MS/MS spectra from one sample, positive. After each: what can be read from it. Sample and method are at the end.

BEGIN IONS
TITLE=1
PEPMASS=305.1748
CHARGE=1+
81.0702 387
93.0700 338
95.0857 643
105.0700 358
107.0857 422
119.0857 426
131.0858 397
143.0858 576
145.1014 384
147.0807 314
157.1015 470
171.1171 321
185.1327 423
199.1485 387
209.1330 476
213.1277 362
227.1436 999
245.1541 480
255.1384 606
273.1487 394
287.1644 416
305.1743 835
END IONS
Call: The ion is C18H25O4+. Elutes at 9.4 min.
Assigned peaks: 305.1743: C18H25O4+ precursor; 287.1644: C18H23O3+ (loss of H2O); 273.1487: C17H21O3+ (loss of CH4O); 255.1384: C17H19O2+ (loss of CH6O2); 245.1541: C16H21O2+ (loss of C2H4O2); 227.1436: C16H19O+ (loss of C2H6O3); 213.1277: C15H17O+ (loss of C3H8O3); 209.1330: C16H17+ (loss of C2H8O4); 199.1485: C15H19+; 185.1327: C14H17+; 171.1171: C13H15+; 157.1015: C12H13+; 147.0807: C10H11O+; 145.1014: C11H13+; 143.0858: C11H11+; 131.0858: C10H11+; 119.0857: C9H11+; 107.0857: C8H11+; 105.0700: C8H9+; 95.0857: C7H11+; 93.0700: C7H9+; 81.0702: C6H9+

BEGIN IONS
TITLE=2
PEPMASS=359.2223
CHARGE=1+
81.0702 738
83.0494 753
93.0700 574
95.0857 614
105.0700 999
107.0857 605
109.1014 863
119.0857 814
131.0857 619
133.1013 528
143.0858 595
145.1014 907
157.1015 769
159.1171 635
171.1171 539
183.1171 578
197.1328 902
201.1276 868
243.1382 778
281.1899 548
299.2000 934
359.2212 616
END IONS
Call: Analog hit: Iloprost | CC#CCC(C)C(O)C=CC1C(O)CC2CC(=CCCCC(=O)O)CC21 | [M+H-H2O]+ | delta +15.9949 | +O. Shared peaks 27, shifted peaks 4. That gives C22H31O4+. The formula is firmer than the structure. Elutes at 9.6 min.
Assigned peaks: 359.2212: C22H31O4+ precursor; 201.1276: C14H17O+; 197.1328: C15H17+; 183.1171: C14H15+; 171.1171: C13H15+; 159.1171: C12H15+; 157.1015: C12H13+; 145.1014: C11H13+; 143.0858: C11H11+; 133.1013: C10H13+; 131.0857: C10H11+; 119.0857: C9H11+; 109.1014: C8H13+; 107.0857: C8H11+; 105.0700: C8H9+; 95.0857: C7H11+; 93.0700: C7H9+; 83.0494: C5H7O+; 81.0702: C6H9+

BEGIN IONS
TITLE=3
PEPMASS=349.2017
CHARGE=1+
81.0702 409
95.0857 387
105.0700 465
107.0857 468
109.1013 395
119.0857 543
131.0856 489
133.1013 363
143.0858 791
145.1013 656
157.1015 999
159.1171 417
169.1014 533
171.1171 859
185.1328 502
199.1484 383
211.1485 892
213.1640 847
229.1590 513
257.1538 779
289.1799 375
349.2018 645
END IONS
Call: The ion is C20H29O5+. Elutes at 9.5 min.
Assigned peaks: 349.2018: C20H29O5+ precursor; 289.1799: C18H25O3+ (loss of C2H4O2); 257.1538: C17H21O2+ (loss of C3H8O3); 229.1590: C16H21O+; 213.1640: C16H21+; 211.1485: C16H19+; 199.1484: C15H19+; 185.1328: C14H17+; 171.1171: C13H15+; 169.1014: C13H13+; 159.1171: C12H15+; 157.1015: C12H13+; 145.1013: C11H13+; 143.0858: C11H11+; 133.1013: C10H13+; 131.0856: C10H11+; 119.0857: C9H11+; 109.1013: C8H13+; 107.0857: C8H11+; 105.0700: C8H9+; 95.0857: C7H11+; 81.0702: C6H9+

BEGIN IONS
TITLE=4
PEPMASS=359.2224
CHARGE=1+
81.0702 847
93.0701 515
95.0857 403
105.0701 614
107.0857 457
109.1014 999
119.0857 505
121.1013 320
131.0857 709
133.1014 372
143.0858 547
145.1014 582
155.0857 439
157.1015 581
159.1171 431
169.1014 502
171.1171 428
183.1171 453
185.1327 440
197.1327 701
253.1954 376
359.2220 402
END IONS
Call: The ion is C22H31O4+. Elutes at 9.5 min.
Assigned peaks: 359.2220: C22H31O4+ precursor; 253.1954: C19H25+; 197.1327: C15H17+; 185.1327: C14H17+; 183.1171: C14H15+; 171.1171: C13H15+; 169.1014: C13H13+; 159.1171: C12H15+; 157.1015: C12H13+; 155.0857: C12H11+; 145.1014: C11H13+; 143.0858: C11H11+; 133.1014: C10H13+; 131.0857: C10H11+; 121.1013: C9H13+; 119.0857: C9H11+; 109.1014: C8H13+; 107.0857: C8H11+; 105.0701: C8H9+; 95.0857: C7H11+; 93.0701: C7H9+; 81.0702: C6H9+

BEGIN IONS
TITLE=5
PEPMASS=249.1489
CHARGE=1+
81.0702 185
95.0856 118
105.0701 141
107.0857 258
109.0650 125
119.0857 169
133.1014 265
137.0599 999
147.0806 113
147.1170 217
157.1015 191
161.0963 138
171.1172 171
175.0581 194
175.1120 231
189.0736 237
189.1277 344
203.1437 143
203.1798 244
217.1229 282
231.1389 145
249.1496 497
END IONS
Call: The ion is C15H21O3+. Elutes at 9.2 min.
Assigned peaks: 249.1496: C15H21O3+ precursor; 231.1389: C15H19O2+ (loss of H2O); 217.1229: C14H17O2+ (loss of CH4O); 203.1437: C14H19O+ (loss of CH2O2); 189.1277: C13H17O+ (loss of C2H4O2); 175.1120: C12H15O+ (loss of C3H6O2); 171.1172: C13H15+ (loss of C2H6O3); 161.0963: C11H13O+ (loss of C4H8O2); 157.1015: C12H13+ (loss of C3H8O3); 147.1170: C11H15+; 147.0806: C10H11O+; 137.0599: C8H9O2+; 133.1014: C10H13+; 119.0857: C9H11+; 109.0650: C7H9O+; 107.0857: C8H11+; 105.0701: C8H9+; 95.0856: C7H11+; 81.0702: C6H9+

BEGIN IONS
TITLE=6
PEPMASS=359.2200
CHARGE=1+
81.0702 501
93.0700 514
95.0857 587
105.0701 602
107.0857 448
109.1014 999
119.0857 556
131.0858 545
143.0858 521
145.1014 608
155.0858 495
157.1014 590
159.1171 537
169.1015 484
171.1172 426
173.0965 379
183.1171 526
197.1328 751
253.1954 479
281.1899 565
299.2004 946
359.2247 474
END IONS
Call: The ion is C22H31O4+. Elutes at 9.4 min.
Assigned peaks: 359.2247: C22H31O4+ precursor; 299.2004: C20H27O2+ (loss of C2H4O2); 281.1899: C20H25O+ (loss of C2H6O3); 253.1954: C19H25+; 197.1328: C15H17+; 183.1171: C14H15+; 173.0965: C12H13O+; 171.1172: C13H15+; 169.1015: C13H13+; 159.1171: C12H15+; 157.1014: C12H13+; 155.0858: C12H11+; 145.1014: C11H13+; 143.0858: C11H11+; 131.0858: C10H11+; 119.0857: C9H11+; 109.1014: C8H13+; 107.0857: C8H11+; 105.0701: C8H9+; 95.0857: C7H11+; 93.0700: C7H9+; 81.0702: C6H9+

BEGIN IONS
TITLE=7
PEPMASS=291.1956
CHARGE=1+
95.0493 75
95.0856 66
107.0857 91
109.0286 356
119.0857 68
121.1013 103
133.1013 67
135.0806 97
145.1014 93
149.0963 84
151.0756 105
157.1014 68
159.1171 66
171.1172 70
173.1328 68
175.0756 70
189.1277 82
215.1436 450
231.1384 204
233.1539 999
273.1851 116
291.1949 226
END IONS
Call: The ion is C18H27O3+. Elutes at 9.3 min.
Assigned peaks: 291.1949: C18H27O3+ precursor; 273.1851: C18H25O2+ (loss of H2O); 233.1539: C15H21O2+ (loss of C3H6O); 231.1384: C15H19O2+ (loss of C3H8O); 215.1436: C15H19O+ (loss of C3H8O2); 189.1277: C13H17O+; 175.0756: C11H11O2+; 173.1328: C13H17+; 171.1172: C13H15+; 159.1171: C12H15+; 157.1014: C12H13+; 151.0756: C9H11O2+; 149.0963: C10H13O+; 145.1014: C11H13+; 135.0806: C9H11O+; 133.1013: C10H13+; 121.1013: C9H13+; 119.0857: C9H11+; 109.0286: C6H5O2+; 107.0857: C8H11+; 95.0856: C7H11+; 95.0493: C6H7O+

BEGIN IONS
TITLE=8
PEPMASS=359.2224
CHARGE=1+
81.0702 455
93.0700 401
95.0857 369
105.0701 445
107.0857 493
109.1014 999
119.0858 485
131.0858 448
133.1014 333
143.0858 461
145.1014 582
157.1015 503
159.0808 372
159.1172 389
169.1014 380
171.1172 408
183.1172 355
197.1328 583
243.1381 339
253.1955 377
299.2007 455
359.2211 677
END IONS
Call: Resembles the [M+H-H2O]+ spectrum of 7-hydroxy-1,4a-dimethyl-9-oxo-7-propan-2-yl-2,3,4,4b,5,6,10,10a-octahydrophenanthrene-1-carboxylic acid (CC(C)C1(O)C=C2C(=O)CC3C(C)(C(=O)O)CCCC3(C)C2CC1, m/z 317.2111); the precursor differs by +C2H2O. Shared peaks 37, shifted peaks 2. Ion formula C22H31O4+. Likely change: an acetyl group added. The link is tentative. Elutes at 9.3 min.
Assigned peaks: 359.2211: C22H31O4+ precursor; 299.2007: C20H27O2+ (loss of C2H4O2); 253.1955: C19H25+; 243.1381: C16H19O2+; 197.1328: C15H17+; 183.1172: C14H15+; 171.1172: C13H15+; 169.1014: C13H13+; 159.1172: C12H15+; 159.0808: C11H11O+; 157.1015: C12H13+; 145.1014: C11H13+; 143.0858: C11H11+; 133.1014: C10H13+; 131.0858: C10H11+; 119.0858: C9H11+; 109.1014: C8H13+; 107.0857: C8H11+; 105.0701: C8H9+; 95.0857: C7H11+; 93.0700: C7H9+; 81.0702: C6H9+

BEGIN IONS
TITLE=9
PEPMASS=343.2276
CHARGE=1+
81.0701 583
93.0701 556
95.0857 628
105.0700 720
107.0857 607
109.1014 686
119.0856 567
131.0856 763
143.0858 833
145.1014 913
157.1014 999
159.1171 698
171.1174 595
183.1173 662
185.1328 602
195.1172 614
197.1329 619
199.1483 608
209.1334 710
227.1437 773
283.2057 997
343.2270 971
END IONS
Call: The ion is C22H31O3+. Elutes at 9.5 min.
Assigned peaks: 343.2270: C22H31O3+ precursor; 283.2057: C20H27O+ (loss of C2H4O2); 227.1437: C16H19O+; 209.1334: C16H17+; 199.1483: C15H19+; 197.1329: C15H17+; 195.1172: C15H15+; 185.1328: C14H17+; 183.1173: C14H15+; 171.1174: C13H15+; 159.1171: C12H15+; 157.1014: C12H13+; 145.1014: C11H13+; 143.0858: C11H11+; 131.0856: C10H11+; 119.0856: C9H11+; 109.1014: C8H13+; 107.0857: C8H11+; 105.0700: C8H9+; 95.0857: C7H11+; 93.0701: C7H9+; 81.0701: C6H9+

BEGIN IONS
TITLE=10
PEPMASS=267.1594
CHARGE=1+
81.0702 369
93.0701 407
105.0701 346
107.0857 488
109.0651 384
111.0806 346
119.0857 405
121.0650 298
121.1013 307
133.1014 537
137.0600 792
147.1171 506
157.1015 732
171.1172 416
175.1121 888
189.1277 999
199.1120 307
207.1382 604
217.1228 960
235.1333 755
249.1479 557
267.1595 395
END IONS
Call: The ion is C15H23O4+. Elutes at 9.2 min.
Assigned peaks: 267.1595: C15H23O4+ precursor; 249.1479: C15H21O3+ (loss of H2O); 235.1333: C14H19O3+ (loss of CH4O); 217.1228: C14H17O2+ (loss of CH6O2); 207.1382: C13H19O2+ (loss of C2H4O2); 199.1120: C14H15O+ (loss of CH8O3); 189.1277: C13H17O+ (loss of C2H6O3); 175.1121: C12H15O+ (loss of C3H8O3); 171.1172: C13H15+ (loss of C2H8O4); 157.1015: C12H13+; 147.1171: C11H15+; 137.0600: C8H9O2+; 133.1014: C10H13+; 121.1013: C9H13+; 121.0650: C8H9O+; 119.0857: C9H11+; 111.0806: C7H11O+; 109.0651: C7H9O+; 107.0857: C8H11+; 105.0701: C8H9+; 93.0701: C7H9+; 81.0702: C6H9+

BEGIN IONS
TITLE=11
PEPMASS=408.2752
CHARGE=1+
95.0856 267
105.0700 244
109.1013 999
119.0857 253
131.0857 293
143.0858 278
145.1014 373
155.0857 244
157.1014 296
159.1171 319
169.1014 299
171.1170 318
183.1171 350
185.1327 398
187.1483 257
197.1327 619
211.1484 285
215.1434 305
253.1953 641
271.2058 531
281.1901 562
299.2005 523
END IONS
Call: C23H38NO5+; most likely C23H34O5 as [M+NH4]+. No structure assigned. Elutes at 9.3 min.
Assigned peaks: 299.2005: C20H27O2+; 281.1901: C20H25O+; 271.2058: C19H27O+; 215.1434: C15H19O+; 211.1484: C16H19+; 197.1327: C15H17+; 187.1483: C14H19+; 185.1327: C14H17+; 183.1171: C14H15+; 171.1170: C13H15+; 169.1014: C13H13+; 159.1171: C12H15+; 157.1014: C12H13+; 155.0857: C12H11+; 145.1014: C11H13+; 143.0858: C11H11+; 131.0857: C10H11+; 119.0857: C9H11+; 109.1013: C8H13+; 105.0700: C8H9+; 95.0856: C7H11+

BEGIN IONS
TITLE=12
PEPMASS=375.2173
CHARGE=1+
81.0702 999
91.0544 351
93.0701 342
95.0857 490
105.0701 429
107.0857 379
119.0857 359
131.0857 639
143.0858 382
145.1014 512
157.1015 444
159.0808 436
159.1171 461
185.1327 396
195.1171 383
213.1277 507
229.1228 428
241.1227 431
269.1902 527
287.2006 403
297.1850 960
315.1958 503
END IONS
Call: The ion is C22H31O5+. Elutes at 9.2 min.
Assigned peaks: 315.1958: C20H27O3+ (loss of C2H4O2); 297.1850: C20H25O2+ (loss of C2H6O3); 287.2006: C19H27O2+ (loss of C3H4O3); 269.1902: C19H25O+; 241.1227: C16H17O2+; 229.1228: C15H17O2+; 213.1277: C15H17O+; 195.1171: C15H15+; 185.1327: C14H17+; 159.1171: C12H15+; 159.0808: C11H11O+; 157.1015: C12H13+; 145.1014: C11H13+; 143.0858: C11H11+; 131.0857: C10H11+; 119.0857: C9H11+; 107.0857: C8H11+; 105.0701: C8H9+; 95.0857: C7H11+; 93.0701: C7H9+; 91.0544: C7H7+; 81.0702: C6H9+

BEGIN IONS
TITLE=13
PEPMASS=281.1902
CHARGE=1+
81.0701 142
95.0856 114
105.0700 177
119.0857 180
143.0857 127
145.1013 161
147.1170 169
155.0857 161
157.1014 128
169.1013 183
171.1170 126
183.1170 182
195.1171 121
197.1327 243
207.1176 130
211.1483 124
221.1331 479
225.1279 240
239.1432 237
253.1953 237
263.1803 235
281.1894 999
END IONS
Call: The ion is C20H25O+. Elutes at 9.5 min.
Assigned peaks: 281.1894: C20H25O+ precursor; 263.1803: C20H23+ (loss of H2O); 253.1953: C19H25+ (loss of CO); 239.1432: C17H19O+ (loss of C3H6); 225.1279: C16H17O+ (loss of C4H8); 221.1331: C17H17+ (loss of C3H8O); 211.1483: C16H19+ (loss of C4H6O); 207.1176: C16H15+ (loss of C4H10O); 197.1327: C15H17+ (loss of C5H8O); 195.1171: C15H15+ (loss of C5H10O); 183.1170: C14H15+ (loss of C6H10O); 171.1170: C13H15+; 169.1013: C13H13+; 157.1014: C12H13+; 155.0857: C12H11+; 147.1170: C11H15+; 145.1013: C11H13+; 143.0857: C11H11+; 119.0857: C9H11+; 105.0700: C8H9+; 95.0856: C7H11+; 81.0701: C6H9+

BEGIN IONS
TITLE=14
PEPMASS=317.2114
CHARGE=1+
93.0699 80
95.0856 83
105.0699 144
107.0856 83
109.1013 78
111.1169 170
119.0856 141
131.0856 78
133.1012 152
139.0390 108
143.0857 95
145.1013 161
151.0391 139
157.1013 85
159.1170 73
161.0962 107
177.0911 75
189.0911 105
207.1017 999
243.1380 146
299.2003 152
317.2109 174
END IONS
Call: The ion is C20H29O3+. Elutes at 9.6 min.
Assigned peaks: 317.2109: C20H29O3+ precursor; 299.2003: C20H27O2+ (loss of H2O); 243.1380: C16H19O2+ (loss of C4H10O); 207.1017: C12H15O3+; 189.0911: C12H13O2+; 177.0911: C11H13O2+; 161.0962: C11H13O+; 159.1170: C12H15+; 157.1013: C12H13+; 151.0391: C8H7O3+; 145.1013: C11H13+; 143.0857: C11H11+; 139.0390: C7H7O3+; 133.1012: C10H13+; 131.0856: C10H11+; 119.0856: C9H11+; 111.1169: C8H15+; 109.1013: C8H13+; 107.0856: C8H11+; 105.0699: C8H9+; 95.0856: C7H11+; 93.0699: C7H9+

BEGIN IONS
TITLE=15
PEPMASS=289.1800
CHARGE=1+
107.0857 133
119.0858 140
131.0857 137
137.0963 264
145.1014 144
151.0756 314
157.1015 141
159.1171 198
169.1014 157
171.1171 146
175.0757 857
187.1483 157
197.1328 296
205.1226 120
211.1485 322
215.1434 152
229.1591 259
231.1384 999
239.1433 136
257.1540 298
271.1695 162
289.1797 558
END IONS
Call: The ion is C18H25O3+. Elutes at 9.5 min.
Assigned peaks: 289.1797: C18H25O3+ precursor; 271.1695: C18H23O2+ (loss of H2O); 257.1540: C17H21O2+ (loss of CH4O); 239.1433: C17H19O+ (loss of CH6O2); 231.1384: C15H19O2+ (loss of C3H6O); 229.1591: C16H21O+ (loss of C2H4O2); 215.1434: C15H19O+ (loss of C3H6O2); 211.1485: C16H19+ (loss of C2H6O3); 205.1226: C13H17O2+ (loss of C5H8O); 197.1328: C15H17+ (loss of C3H8O3); 187.1483: C14H19+; 175.0757: C11H11O2+; 171.1171: C13H15+; 169.1014: C13H13+; 159.1171: C12H15+; 157.1015: C12H13+; 151.0756: C9H11O2+; 145.1014: C11H13+; 137.0963: C9H13O+; 131.0857: C10H11+; 119.0858: C9H11+; 107.0857: C8H11+

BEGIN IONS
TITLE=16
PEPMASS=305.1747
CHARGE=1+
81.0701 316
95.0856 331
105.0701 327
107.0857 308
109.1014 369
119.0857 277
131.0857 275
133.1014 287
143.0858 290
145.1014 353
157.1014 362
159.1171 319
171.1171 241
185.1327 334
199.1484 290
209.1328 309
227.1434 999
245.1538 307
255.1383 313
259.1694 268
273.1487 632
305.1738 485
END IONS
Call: The ion is C18H25O4+. Elutes at 9.6 min.
Assigned peaks: 305.1738: C18H25O4+ precursor; 273.1487: C17H21O3+ (loss of CH4O); 259.1694: C17H23O2+ (loss of CH2O2); 255.1383: C17H19O2+ (loss of CH6O2); 245.1538: C16H21O2+ (loss of C2H4O2); 227.1434: C16H19O+ (loss of C2H6O3); 209.1328: C16H17+ (loss of C2H8O4); 199.1484: C15H19+; 185.1327: C14H17+; 171.1171: C13H15+; 159.1171: C12H15+; 157.1014: C12H13+; 145.1014: C11H13+; 143.0858: C11H11+; 133.1014: C10H13+; 131.0857: C10H11+; 119.0857: C9H11+; 109.1014: C8H13+; 107.0857: C8H11+; 105.0701: C8H9+; 95.0856: C7H11+; 81.0701: C6H9+

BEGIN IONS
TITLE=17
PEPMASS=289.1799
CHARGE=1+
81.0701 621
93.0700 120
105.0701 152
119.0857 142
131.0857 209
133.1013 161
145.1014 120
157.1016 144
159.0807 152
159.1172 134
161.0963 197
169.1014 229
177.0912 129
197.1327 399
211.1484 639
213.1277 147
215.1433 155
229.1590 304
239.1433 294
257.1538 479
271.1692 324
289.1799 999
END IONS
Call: The ion is C18H25O3+. Elutes at 9.4 min.
Assigned peaks: 289.1799: C18H25O3+ precursor; 271.1692: C18H23O2+ (loss of H2O); 257.1538: C17H21O2+ (loss of CH4O); 239.1433: C17H19O+ (loss of CH6O2); 229.1590: C16H21O+ (loss of C2H4O2); 215.1433: C15H19O+ (loss of C3H6O2); 213.1277: C15H17O+ (loss of C3H8O2); 211.1484: C16H19+ (loss of C2H6O3); 197.1327: C15H17+ (loss of C3H8O3); 177.0912: C11H13O2+; 169.1014: C13H13+; 161.0963: C11H13O+; 159.1172: C12H15+; 159.0807: C11H11O+; 157.1016: C12H13+; 145.1014: C11H13+; 133.1013: C10H13+; 131.0857: C10H11+; 119.0857: C9H11+; 105.0701: C8H9+; 93.0700: C7H9+; 81.0701: C6H9+

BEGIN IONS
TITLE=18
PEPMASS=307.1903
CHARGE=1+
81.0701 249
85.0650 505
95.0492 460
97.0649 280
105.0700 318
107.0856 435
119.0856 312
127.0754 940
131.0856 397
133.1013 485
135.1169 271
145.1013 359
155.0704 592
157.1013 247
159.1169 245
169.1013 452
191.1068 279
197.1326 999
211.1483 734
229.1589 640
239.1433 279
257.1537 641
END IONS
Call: The ion is C18H27O4+. Elutes at 9.6 min.
Assigned peaks: 257.1537: C17H21O2+ (loss of CH6O2); 239.1433: C17H19O+ (loss of CH8O3); 229.1589: C16H21O+ (loss of C2H6O3); 211.1483: C16H19+ (loss of C2H8O4); 197.1326: C15H17+; 191.1068: C12H15O2+; 159.1169: C12H15+; 157.1013: C12H13+; 155.0704: C8H11O3+; 145.1013: C11H13+; 135.1169: C10H15+; 133.1013: C10H13+; 131.0856: C10H11+; 127.0754: C7H11O2+; 119.0856: C9H11+; 107.0856: C8H11+; 105.0700: C8H9+; 97.0649: C6H9O+; 95.0492: C6H7O+; 85.0650: C5H9O+; 81.0701: C6H9+

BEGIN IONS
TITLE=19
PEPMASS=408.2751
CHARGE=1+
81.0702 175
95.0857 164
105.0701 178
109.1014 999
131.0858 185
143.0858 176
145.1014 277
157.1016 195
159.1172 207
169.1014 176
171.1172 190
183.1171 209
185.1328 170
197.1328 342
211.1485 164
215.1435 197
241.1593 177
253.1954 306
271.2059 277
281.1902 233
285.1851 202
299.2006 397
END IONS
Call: C23H38NO5+; most likely C23H34O5 as [M+NH4]+. No structure assigned. Elutes at 9.4 min.
Assigned peaks: 299.2006: C20H27O2+; 281.1902: C20H25O+; 271.2059: C19H27O+; 215.1435: C15H19O+; 211.1485: C16H19+; 197.1328: C15H17+; 185.1328: C14H17+; 183.1171: C14H15+; 171.1172: C13H15+; 169.1014: C13H13+; 159.1172: C12H15+; 157.1016: C12H13+; 145.1014: C11H13+; 143.0858: C11H11+; 131.0858: C10H11+; 109.1014: C8H13+; 105.0701: C8H9+; 95.0857: C7H11+; 81.0702: C6H9+

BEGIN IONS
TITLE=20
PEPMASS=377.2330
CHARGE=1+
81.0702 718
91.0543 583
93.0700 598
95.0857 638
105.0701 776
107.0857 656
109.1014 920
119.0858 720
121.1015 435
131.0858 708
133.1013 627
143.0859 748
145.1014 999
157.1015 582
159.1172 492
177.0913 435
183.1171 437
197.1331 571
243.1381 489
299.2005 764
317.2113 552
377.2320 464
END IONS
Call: Level 3: related to the [M+H-H2O]+ ion of Iloprost, CC#CCC(C)C(O)C=CC1C(O)CC2CC(=CCCCC(=O)O)CC21, with +H2O2 (+34.0055 Da). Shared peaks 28, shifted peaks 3. Ion formula C22H33O5+. Treat the relationship as a lead only. Elutes at 9.5 min.
Assigned peaks: 377.2320: C22H33O5+ precursor; 243.1381: C16H19O2+; 197.1331: C15H17+; 183.1171: C14H15+; 177.0913: C11H13O2+; 159.1172: C12H15+; 157.1015: C12H13+; 145.1014: C11H13+; 143.0859: C11H11+; 133.1013: C10H13+; 131.0858: C10H11+; 121.1015: C9H13+; 119.0858: C9H11+; 109.1014: C8H13+; 107.0857: C8H11+; 105.0701: C8H9+; 95.0857: C7H11+; 93.0700: C7H9+; 91.0543: C7H7+; 81.0702: C6H9+

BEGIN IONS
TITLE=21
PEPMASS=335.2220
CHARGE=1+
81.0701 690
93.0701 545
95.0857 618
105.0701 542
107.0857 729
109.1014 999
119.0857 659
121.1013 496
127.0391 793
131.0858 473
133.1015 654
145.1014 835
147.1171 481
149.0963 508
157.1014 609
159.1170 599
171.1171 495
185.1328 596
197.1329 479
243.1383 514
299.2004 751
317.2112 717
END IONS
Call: C20H31O4+; most likely C20H30O4 as [M+H]+. No structure assigned. Elutes at 9.2 min.
Possible structures for C20H30O4 [M+H]+ (probability): Stachatranone C, CC1=CC(O)C(O)C(C)=CCC2(C)OC(=O)C=C(C(C)C)C2CC1 (4%); trochelioid B, CC1=CCCC(C)(O)C(O)CCC(C)=CC2OC(=O)C(C)=C2CC1 (3%); CC(C)C1(O)C=C2C(=O)CC3C(C)(C(=O)O)CCCC3(C)C2CC1 (3%); something else (90%)
Assigned peaks: 317.2112: C20H29O3+ (loss of H2O); 299.2004: C20H27O2+ (loss of 2 H2O); 185.1328: C14H17+; 171.1171: C13H15+; 159.1170: C12H15+; 157.1014: C12H13+; 149.0963: C10H13O+; 147.1171: C11H15+; 145.1014: C11H13+; 133.1015: C10H13+; 131.0858: C10H11+; 127.0391: C6H7O3+; 121.1013: C9H13+; 119.0857: C9H11+; 109.1014: C8H13+; 107.0857: C8H11+; 105.0701: C8H9+; 95.0857: C7H11+; 93.0701: C7H9+; 81.0701: C6H9+

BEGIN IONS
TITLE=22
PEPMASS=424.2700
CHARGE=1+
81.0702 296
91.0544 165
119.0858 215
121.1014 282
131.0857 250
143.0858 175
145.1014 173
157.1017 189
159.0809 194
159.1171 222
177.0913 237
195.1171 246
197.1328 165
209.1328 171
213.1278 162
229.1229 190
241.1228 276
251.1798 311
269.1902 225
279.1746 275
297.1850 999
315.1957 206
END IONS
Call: C23H38NO6+; most likely C23H34O6 as [M+NH4]+. No structure assigned. Elutes at 9.2 min.
Assigned peaks: 315.1957: C20H27O3+; 297.1850: C20H25O2+; 279.1746: C20H23O+; 229.1229: C15H17O2+; 213.1278: C15H17O+; 209.1328: C16H17+; 197.1328: C15H17+; 195.1171: C15H15+; 177.0913: C11H13O2+; 159.1171: C12H15+; 159.0809: C11H11O+; 157.1017: C12H13+; 145.1014: C11H13+; 143.0858: C11H11+; 131.0857: C10H11+; 121.1014: C9H13+; 119.0858: C9H11+; 91.0544: C7H7+; 81.0702: C6H9+

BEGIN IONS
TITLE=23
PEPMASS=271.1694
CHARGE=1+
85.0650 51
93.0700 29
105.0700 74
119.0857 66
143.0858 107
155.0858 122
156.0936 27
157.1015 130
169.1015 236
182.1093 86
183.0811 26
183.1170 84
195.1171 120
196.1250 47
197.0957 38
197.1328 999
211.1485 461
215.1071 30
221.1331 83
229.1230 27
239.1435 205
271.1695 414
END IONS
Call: The ion is C18H23O2+. Elutes at 9.6 min.
Assigned peaks: 271.1695: C18H23O2+ precursor; 239.1435: C17H19O+ (loss of CH4O); 221.1331: C17H17+ (loss of CH6O2); 211.1485: C16H19+ (loss of C2H4O2); 197.1328: C15H17+ (loss of C3H6O2); 195.1171: C15H15+ (loss of C3H8O2); 183.1170: C14H15+ (loss of C4H8O2); 169.1015: C13H13+; 157.1015: C12H13+; 155.0858: C12H11+; 143.0858: C11H11+; 119.0857: C9H11+; 105.0700: C8H9+; 85.0650: C5H9O+

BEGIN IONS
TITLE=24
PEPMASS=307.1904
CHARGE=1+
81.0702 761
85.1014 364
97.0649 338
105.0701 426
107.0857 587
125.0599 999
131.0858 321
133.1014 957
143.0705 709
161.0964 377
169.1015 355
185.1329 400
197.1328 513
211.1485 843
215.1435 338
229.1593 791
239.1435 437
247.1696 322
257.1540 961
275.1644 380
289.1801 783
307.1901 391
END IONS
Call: The ion is C18H27O4+. Elutes at 9.4 min.
Assigned peaks: 307.1901: C18H27O4+ precursor; 289.1801: C18H25O3+ (loss of H2O); 275.1644: C17H23O3+ (loss of CH4O); 257.1540: C17H21O2+ (loss of CH6O2); 247.1696: C16H23O2+ (loss of C2H4O2); 239.1435: C17H19O+ (loss of CH8O3); 229.1593: C16H21O+ (loss of C2H6O3); 215.1435: C15H19O+ (loss of C3H8O3); 211.1485: C16H19+ (loss of C2H8O4); 197.1328: C15H17+; 185.1329: C14H17+; 161.0964: C11H13O+; 143.0705: C7H11O3+; 133.1014: C10H13+; 131.0858: C10H11+; 125.0599: C7H9O2+; 107.0857: C8H11+; 105.0701: C8H9+; 97.0649: C6H9O+; 85.1014: C6H13+; 81.0702: C6H9+

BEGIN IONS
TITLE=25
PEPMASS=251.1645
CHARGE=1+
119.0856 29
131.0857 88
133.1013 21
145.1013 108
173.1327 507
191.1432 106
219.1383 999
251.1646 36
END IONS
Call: C15H23O3+; most likely C15H22O3 as [M+H]+. No structure assigned. Elutes at 9.6 min.
Possible structures for C15H22O3 [M+H]+ (probability): C=C1C2CCC(C)(C)C1CCC(=O)C2C(=O)OC (6%); 3-(2-adamantyl)-2-(methoxymethyl)prop-2-enoic acid, COCC(=CC1C2CC3CC(C2)CC1C3)C(=O)O (4%); something else (90%)
Assigned peaks: 251.1646: C15H23O3+ precursor; 219.1383: C14H19O2+ (loss of CH4O); 191.1432: C13H19O+ (loss of C2H4O2); 173.1327: C13H17+ (loss of C2H6O3); 145.1013: C11H13+; 131.0857: C10H11+

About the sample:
Source given for the study: environmental samples
MS platform: Q Exactive
Run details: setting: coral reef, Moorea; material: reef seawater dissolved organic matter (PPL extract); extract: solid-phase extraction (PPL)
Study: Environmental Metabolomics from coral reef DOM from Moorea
